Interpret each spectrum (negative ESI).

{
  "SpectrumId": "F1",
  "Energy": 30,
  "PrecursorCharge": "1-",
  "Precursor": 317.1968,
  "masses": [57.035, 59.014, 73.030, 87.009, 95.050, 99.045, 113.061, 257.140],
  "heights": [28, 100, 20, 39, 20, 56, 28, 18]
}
Fragments: 99.045 C5H7O2-, 87.009 C3H3O3-, 59.014 C2H3O2-. Ion formula C16H29O6-; adduct and structure open. Estimated probability 0.98. RT 7.1 min.

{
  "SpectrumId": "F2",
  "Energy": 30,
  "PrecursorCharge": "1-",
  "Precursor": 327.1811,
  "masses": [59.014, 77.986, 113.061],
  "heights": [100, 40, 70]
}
Fragments: 113.061 C6H9O2-, 59.014 C2H3O2-. Ion formula C17H27O6-; adduct and structure open. Estimated probability 0.91. RT 7.1 min.

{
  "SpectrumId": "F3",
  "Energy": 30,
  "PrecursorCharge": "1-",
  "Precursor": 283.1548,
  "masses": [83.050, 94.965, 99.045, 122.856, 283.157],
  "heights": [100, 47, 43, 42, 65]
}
Ion formula C15H23O5-; adduct and structure open. Estimated probability 0.93. RT 7.1 min.

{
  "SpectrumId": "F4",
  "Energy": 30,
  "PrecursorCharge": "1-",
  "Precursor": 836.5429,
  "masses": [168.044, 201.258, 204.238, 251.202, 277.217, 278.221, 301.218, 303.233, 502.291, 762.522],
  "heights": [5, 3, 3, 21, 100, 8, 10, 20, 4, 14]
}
Peaks explained: 303.233 C20H31O2-, 301.218 C20H29O2-, 277.217 C18H29O2-, 251.202 C16H27O2-, 168.044 C4H11NO4P-. Ion C46H79NO10P-, likely [M+CH3COO]- of C44H76NO8P; structure open. Estimated probability 0.94. RT 7.1 min.

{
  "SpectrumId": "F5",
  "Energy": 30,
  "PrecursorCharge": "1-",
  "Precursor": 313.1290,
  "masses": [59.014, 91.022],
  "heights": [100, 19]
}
Ion formula C15H21O7-; adduct and structure open. Another ion of the same compound would help confirm this. Estimated probability 0.97. RT 7.1 min.

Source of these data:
Acquired on: Thermo Orbitrap ID-X Tribrid
Sample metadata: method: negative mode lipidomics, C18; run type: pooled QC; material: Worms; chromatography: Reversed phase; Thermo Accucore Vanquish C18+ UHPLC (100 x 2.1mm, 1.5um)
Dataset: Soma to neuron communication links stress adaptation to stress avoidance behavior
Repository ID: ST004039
